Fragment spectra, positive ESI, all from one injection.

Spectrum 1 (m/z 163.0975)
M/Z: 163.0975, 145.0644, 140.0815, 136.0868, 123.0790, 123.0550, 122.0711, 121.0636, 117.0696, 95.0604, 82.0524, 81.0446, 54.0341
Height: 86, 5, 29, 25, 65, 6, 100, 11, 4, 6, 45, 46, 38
ann: C8H11N4+ (precursor), -, -, C7H10N3+, C6H9N3+•, -, C6H8N3+, C6H7N3+•, -, C5H7N2+, -, C4H5N2+, C3H4N+
Assignment: The ion is C8H11N4+. Estimated probability 1.00. Elutes at 10.1 min.

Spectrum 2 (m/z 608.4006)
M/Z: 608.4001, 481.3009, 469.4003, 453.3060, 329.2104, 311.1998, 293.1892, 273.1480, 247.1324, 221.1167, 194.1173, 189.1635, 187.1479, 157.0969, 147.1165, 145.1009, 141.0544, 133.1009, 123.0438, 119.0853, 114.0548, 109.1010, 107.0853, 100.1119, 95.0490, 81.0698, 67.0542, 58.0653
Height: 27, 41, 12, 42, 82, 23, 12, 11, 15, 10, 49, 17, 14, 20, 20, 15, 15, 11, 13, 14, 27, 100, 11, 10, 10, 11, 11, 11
ann: C31H54N5O7+ (precursor), C24H41N4O6+, -, C23H41N4O5+, C21H29O3+, C21H27O2+, C21H25O+, C17H21O3+, C15H19O3+, C13H17O3+, C11H16NO2+, C14H21+, C14H19+, C7H13N2O2+, C11H15+, C11H13+, C7H9O3+, C10H13+, C7H7O2+, C9H11+, C5H8NO2+, C8H13+, C8H11+, C6H14N+, C6H7O+, C6H9+, C5H7+, C3H8N+
Assignment: Ion C31H54N5O7+, likely [M+H]+ of C31H53N5O7; structure open. Estimated probability 1.00. Elutes at 10.1 min.

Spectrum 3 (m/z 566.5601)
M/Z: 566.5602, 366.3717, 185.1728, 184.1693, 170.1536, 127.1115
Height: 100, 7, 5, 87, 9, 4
ann: C35H72N3O2+ (precursor), C24H48NO+, -, C11H22NO+, C10H20NO+, C8H15O+
Assignment: Ion C35H72N3O2+, likely [M+H]+ of C35H71N3O2; structure open. Estimated probability 0.88. Elutes at 10.1 min.
Ranked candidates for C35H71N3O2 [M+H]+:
CCCCCCCCCCCCCCCCCCCC(=O)NCCCCNCCCNC(=O)CCCCCCC (in silico) 0.14
something else 0.86

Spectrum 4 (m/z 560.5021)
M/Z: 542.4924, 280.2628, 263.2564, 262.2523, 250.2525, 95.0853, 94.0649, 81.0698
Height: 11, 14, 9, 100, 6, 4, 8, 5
ann: C36H64NO2+, C18H34NO+, -, C18H32N+, C17H32N+, C7H11+, C6H8N+, C6H9+
Assignment: Ion C36H66NO3+, likely [M+H]+ of C36H65NO3; structure open. Estimated probability 0.94. Elutes at 10.1 min.

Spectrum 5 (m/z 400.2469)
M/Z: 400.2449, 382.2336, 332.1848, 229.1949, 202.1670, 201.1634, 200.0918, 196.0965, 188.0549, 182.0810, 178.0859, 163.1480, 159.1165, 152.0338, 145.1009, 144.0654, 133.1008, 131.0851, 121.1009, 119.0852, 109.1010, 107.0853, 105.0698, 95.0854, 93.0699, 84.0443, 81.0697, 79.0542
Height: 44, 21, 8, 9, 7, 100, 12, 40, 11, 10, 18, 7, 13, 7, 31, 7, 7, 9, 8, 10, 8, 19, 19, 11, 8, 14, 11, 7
ann: C24H34NO4+ (precursor), -, C19H26NO4+, -, -, C15H21+, -, C10H14NO3+, -, C9H12NO3+, C10H12NO2+, C12H19+, C12H15+, C7H6NO3+, C11H13+, -, C10H13+, C10H11+, -, C9H11+, C8H13+, C8H11+, C8H9+, C7H11+, C7H9+, C4H6NO+, C6H9+, C6H7+
Assignment: C24H33NO4, [M+H]+: Altersetin or an isomer (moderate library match). CC=CC=CC1C=CC2CC(C)CCC2C1(C)C(O)=C1C(=O)C(C(C)O)N=C1O Alternative with the same formula: CC=CC=CC1C=CC2CC(C)CCC2C1(C)C(=O)c1c(O)[nH]c(C(C)O)c1O. Elutes at 10.0 min.

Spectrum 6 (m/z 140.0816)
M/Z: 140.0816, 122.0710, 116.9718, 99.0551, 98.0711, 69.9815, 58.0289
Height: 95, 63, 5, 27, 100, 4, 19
ann: C6H10N3O+ (precursor), C6H8N3+, -, C4H7N2O+, C4H8N3+, -, C2H4NO+
Assignment: The ion is C6H10N3O+. Estimated probability 0.99. Elutes at 10.1 min.

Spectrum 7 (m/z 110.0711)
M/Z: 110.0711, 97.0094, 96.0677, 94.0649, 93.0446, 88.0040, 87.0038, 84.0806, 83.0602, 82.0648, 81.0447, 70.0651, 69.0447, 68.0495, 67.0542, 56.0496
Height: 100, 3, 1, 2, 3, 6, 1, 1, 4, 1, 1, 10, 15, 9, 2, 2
ann: C5H8N3+ (precursor), -, -, -, C5H5N2+, -, -, -, C4H7N2+, -, C4H5N2+, C4H8N+, C3H5N2+, C4H6N+, -, C3H6N+
Assignment: The ion is C5H8N3+. Estimated probability 1.00. Elutes at 10.2 min.

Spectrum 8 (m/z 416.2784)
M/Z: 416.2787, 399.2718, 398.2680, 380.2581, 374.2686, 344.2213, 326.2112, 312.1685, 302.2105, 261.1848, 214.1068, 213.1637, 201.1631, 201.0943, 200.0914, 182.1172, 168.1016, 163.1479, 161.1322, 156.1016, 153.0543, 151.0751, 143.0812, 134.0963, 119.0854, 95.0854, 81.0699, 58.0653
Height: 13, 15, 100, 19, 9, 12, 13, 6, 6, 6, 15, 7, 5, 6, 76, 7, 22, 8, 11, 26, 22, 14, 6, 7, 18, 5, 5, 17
ann: C25H38NO4+ (precursor), -, C25H36NO3+, C25H34NO2+, C23H36NO3+, C21H30NO3+, C21H28NO2+, -, C19H28NO2+, C17H25O2+, C10H16NO4+, C16H21+, C15H21+, -, C9H14NO4+, C10H16NO2+, C9H14NO2+, C12H19+, C12H17+, C8H14NO2+, -, -, -, -, C9H11+, C7H11+, C6H9+, -
Assignment: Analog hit: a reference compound | CCC(C)c1c(O)c(C(=O)C2C3C(C)CC(C)CC3C=CC2C2(C)OC2C)c(O)n1C | [M+H]+ | delta -14.0157 | -CH2. That gives C25H37NO4 ([M+H]+). The scaffold is a hypothesis. Elutes at 10.0 min.

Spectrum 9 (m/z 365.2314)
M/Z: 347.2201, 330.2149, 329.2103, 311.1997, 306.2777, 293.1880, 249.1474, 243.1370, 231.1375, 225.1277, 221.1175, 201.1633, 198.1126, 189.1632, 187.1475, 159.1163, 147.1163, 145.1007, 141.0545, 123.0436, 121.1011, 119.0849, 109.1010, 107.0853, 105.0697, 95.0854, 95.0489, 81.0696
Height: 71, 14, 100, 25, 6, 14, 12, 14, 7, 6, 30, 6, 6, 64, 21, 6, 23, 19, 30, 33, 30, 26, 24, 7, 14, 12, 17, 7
ann: C21H31O4+, -, C21H29O3+, C21H27O2+, -, -, C15H21O3+, -, C15H19O2+, -, C13H17O3+, C15H21+, -, C14H21+, C14H19+, C12H15+, C11H15+, C11H13+, C7H9O3+, C7H7O2+, -, C9H11+, C8H13+, C8H11+, C8H9+, C7H11+, C6H7O+, C6H9+
Assignment: The ion is C21H33O5+. Estimated probability 1.00. Elutes at 10.1 min.

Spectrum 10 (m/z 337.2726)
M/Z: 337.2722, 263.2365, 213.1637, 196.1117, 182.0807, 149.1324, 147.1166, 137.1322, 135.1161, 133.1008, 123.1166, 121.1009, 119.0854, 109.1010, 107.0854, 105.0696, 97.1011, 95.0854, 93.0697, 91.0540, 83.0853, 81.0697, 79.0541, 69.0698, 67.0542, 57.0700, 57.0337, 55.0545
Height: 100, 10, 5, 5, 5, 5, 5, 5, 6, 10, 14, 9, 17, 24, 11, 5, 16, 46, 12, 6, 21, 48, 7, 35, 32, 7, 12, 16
ann: C21H37O3+ (precursor), C18H31O+, -, -, -, C11H17+, C11H15+, C10H17+, C10H15+, C10H13+, C9H15+, -, C9H11+, C8H13+, C8H11+, C8H9+, C7H13+, C7H11+, C7H9+, C7H7+, C6H11+, C6H9+, C6H7+, C5H9+, C5H7+, C4H9+, C3H5O+, C4H7+
Assignment: The ion is C21H37O3+. Estimated probability 1.00. Elutes at 10.0 min.

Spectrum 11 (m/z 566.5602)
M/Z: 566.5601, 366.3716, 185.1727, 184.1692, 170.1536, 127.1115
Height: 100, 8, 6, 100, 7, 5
ann: C35H72N3O2+ (precursor), C24H48NO+, -, C11H22NO+, C10H20NO+, C8H15O+
Assignment: Ion C35H72N3O2+, likely [M+H]+ of C35H71N3O2; structure open. Likely class: Fatty Acyls. Estimated probability 0.88. Elutes at 10.0 min.
Ranked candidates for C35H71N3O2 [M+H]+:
CCCCCCCCCCCCCCCCCCCC(=O)NCCCCNCCCNC(=O)CCCCCCC (in silico) 0.14
something else 0.86

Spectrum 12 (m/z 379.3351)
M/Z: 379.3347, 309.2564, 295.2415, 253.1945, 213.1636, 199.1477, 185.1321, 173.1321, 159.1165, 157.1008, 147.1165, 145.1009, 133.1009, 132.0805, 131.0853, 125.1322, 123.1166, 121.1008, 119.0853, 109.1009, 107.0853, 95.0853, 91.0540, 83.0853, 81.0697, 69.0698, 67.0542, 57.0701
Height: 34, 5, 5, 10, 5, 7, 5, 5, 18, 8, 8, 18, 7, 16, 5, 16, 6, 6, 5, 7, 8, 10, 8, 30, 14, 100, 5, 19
ann: C28H43+ (precursor), C23H33+, C22H31+, C19H25+, C16H21+, C15H19+, C14H17+, C13H17+, C12H15+, C12H13+, C11H15+, C11H13+, C10H13+, -, C10H11+, C9H17+, C9H15+, -, C9H11+, C8H13+, C8H11+, C7H11+, C7H7+, C6H11+, C6H9+, C5H9+, C5H7+, C4H9+
Assignment: The ion is C28H43+. Estimated probability 1.00. Elutes at 10.1 min.
Ranked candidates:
Ergosterol, CC(C)C(C)C=CC(C)C1CCC2C3=CC=C4CC(O)CCC4(C)C3CCC21C as [M+H-H2O]+ 0.26
CC(C)C(C)C=CC(C)C1CCC2C3C(O)C=C4CC(O)CCC4(C)C3CCC12C as [M+H-2H2O]+ 0.08
CC1=C(C=CC2=CCCC3(C)C2CCC3C(C)C=CC(C)C(C)C)CC(O)CC1 as [M+H-H2O]+ 0.04
ergosta-7,22-diene-3beta,6beta-diol, CC(C)C(C)C=CC(C)C1CCC2C3=CC(O)C4CC(O)CCC4(C)C3CCC21C as [M+H-2H2O]+ 0.03
something else 0.59

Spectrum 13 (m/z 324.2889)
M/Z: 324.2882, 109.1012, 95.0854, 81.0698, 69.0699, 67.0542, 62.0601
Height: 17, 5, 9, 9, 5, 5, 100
ann: C20H38NO2+ (precursor), C8H13+, C7H11+, C6H9+, C5H9+, C5H7+, C2H8NO+
Assignment: [M+H]+ of NAE 18:2, C20H37NO2. Estimated probability 0.98. Elutes at 10.1 min.

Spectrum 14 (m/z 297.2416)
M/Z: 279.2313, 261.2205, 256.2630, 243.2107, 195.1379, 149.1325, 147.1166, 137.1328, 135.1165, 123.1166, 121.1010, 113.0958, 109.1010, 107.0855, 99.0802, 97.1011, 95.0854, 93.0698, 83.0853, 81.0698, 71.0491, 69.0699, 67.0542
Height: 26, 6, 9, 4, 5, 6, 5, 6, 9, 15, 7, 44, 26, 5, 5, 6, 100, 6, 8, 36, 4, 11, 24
ann: C18H31O2+, C18H29O+, -, C18H27+, C12H19O2+, C11H17+, C11H15+, C10H17+, C10H15+, C9H15+, -, C7H13O+, C8H13+, C8H11+, C6H11O+, C7H13+, C7H11+, C7H9+, C6H11+, C6H9+, C4H7O+, C5H9+, C5H7+
Assignment: The ion is C18H33O3+. Estimated probability 1.00. Elutes at 10.0 min.

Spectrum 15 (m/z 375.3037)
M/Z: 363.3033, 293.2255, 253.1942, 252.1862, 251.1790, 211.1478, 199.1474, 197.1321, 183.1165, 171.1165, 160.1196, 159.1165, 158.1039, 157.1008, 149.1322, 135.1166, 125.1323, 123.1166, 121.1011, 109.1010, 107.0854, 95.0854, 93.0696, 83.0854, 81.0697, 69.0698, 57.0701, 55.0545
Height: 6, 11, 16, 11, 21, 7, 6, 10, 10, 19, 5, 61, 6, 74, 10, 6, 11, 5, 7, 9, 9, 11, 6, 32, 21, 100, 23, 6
ann: -, C22H29+, C19H25+, C19H24+•, C19H23+, C16H19+, C15H19+, C15H17+, C14H15+, C13H15+, -, C12H15+, -, C12H13+, C11H17+, C10H15+, C9H17+, C9H15+, -, C8H13+, C8H11+, C7H11+, C7H9+, C6H11+, C6H9+, C5H9+, C4H9+, C4H7+
Assignment: The ion is C28H39+. Estimated probability 0.97. Elutes at 10.2 min.

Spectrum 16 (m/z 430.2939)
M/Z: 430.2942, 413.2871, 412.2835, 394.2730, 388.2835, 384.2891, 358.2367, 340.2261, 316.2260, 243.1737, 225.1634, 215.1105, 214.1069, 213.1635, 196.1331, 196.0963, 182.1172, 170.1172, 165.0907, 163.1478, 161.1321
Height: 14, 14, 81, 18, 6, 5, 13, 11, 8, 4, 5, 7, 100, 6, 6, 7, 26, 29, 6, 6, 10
ann: C26H40NO4+ (precursor), -, C26H38NO3+, C26H36NO2+, C24H38NO3+, C25H38NO2+, C22H32NO3+ (*C1C=CC2CC(C)CC(C)C2C1C(=O)c1c(O)c(C(C)CC)n(C)c1O), C22H30NO2+, C20H30NO2+, C17H23O+, C17H21+, -, C10H16NO4+, C16H21+, C11H18NO2+, C10H14NO3+ (*C(=O)c1c(O)c(C(C)CC)n(C)c1O), C10H16NO2+, C9H16NO2+ (*c1c(O)c(C(C)CC)n(C)c1O), -, C12H19+, C12H17+
Assignment: [M+H]+ of C26H39NO4; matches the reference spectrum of CCC(C)c1c(O)c(C(=O)C2C3C(C)CC(C)CC3C=CC2C2(C)OC2C)c(O)n1C. Elutes at 10.0 min.

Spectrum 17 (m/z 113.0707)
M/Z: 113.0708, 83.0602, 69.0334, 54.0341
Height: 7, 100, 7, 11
ann: C5H9N2O+ (precursor), C4H7N2+, C4H5O+, C3H4N+
Assignment: The ion is C5H9N2O+. Estimated probability 1.00. Elutes at 10.1 min.
Ranked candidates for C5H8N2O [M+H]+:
2H-pyrimidin-1-ylmethanol, OCN1C=CC=NC1 0.24
N#CCCN1COC1 (in silico) 0.03
something else 0.73

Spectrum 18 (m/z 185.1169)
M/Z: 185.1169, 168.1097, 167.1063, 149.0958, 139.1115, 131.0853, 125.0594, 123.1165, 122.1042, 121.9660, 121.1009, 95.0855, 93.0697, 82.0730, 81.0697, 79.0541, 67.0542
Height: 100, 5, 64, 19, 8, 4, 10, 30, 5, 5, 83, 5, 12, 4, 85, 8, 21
ann: C10H17O3+ (precursor), -, C10H15O2+, C10H13O+, C9H15O+, C10H11+, C7H9O2+, C9H15+, -, -, -, C7H11+, C7H9+, -, C6H9+, C6H7+, C5H7+
Assignment: Ion C10H17O3+, likely [M+H]+ of C10H16O3; structure open. Estimated probability 0.94. Elutes at 10.1 min.

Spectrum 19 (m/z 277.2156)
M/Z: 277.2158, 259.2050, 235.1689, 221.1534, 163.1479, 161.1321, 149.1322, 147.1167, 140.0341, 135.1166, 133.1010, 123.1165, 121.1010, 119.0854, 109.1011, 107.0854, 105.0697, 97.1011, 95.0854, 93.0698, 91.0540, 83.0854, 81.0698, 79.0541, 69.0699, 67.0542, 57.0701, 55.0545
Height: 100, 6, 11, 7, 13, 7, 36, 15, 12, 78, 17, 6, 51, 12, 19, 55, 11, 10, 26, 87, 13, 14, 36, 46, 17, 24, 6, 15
ann: C18H29O2+ (precursor), C18H27O+, C15H23O2+, C14H21O2+, C12H19+, C12H17+, C11H17+, C11H15+, -, C10H15+, C10H13+, C9H15+, -, C9H11+, C8H13+, C8H11+, C8H9+, C7H13+, C7H11+, C7H9+, C7H7+, C6H11+, C6H9+, C6H7+, C5H9+, C5H7+, C4H9+, C4H7+
Assignment: The ion is C18H29O2+. Estimated probability 1.00. Elutes at 10.0 min.

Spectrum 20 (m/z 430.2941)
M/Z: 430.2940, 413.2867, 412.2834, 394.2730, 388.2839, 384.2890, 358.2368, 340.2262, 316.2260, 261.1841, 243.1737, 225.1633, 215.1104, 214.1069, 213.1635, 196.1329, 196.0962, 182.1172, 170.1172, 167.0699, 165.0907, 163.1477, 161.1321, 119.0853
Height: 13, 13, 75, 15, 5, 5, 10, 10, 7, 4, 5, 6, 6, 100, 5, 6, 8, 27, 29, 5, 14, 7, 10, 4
ann: C26H40NO4+ (precursor), -, C26H38NO3+, C26H36NO2+, C24H38NO3+, C25H38NO2+, C22H32NO3+ (*C1C=CC2CC(C)CC(C)C2C1C(=O)c1c(O)c(C(C)CC)n(C)c1O), C22H30NO2+, C20H30NO2+, C17H25O2+ (*C(=O)C1C2C(C)CC(C)CC2C=CC1C1(C)OC1C), C17H23O+, C17H21+, -, C10H16NO4+, C16H21+, C11H18NO2+, C10H14NO3+ (*C(=O)c1c(O)c(C(C)CC)n(C)c1O), C10H16NO2+, C9H16NO2+ (*c1c(O)c(C(C)CC)n(C)c1O), -, -, C12H19+, C12H17+, C9H11+
Assignment: Level 2: C26H39NO4 | [M+H]+ | CCC(C)c1c(O)c(C(=O)C2C3C(C)CC(C)CC3C=CC2C2(C)OC2C)c(O)n1C. Elutes at 10.2 min.

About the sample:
Organism or sample type: Alternaria
Instrument: Q Exactive
Study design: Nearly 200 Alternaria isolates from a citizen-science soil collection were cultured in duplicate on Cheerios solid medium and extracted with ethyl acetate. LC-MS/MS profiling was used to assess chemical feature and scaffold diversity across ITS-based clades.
Extract: ethyl acetate
Material: fungal culture extract
Method: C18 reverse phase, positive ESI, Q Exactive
Time: 3 weeks
Title: Chemical and Genetic Fungal Diversity
Repository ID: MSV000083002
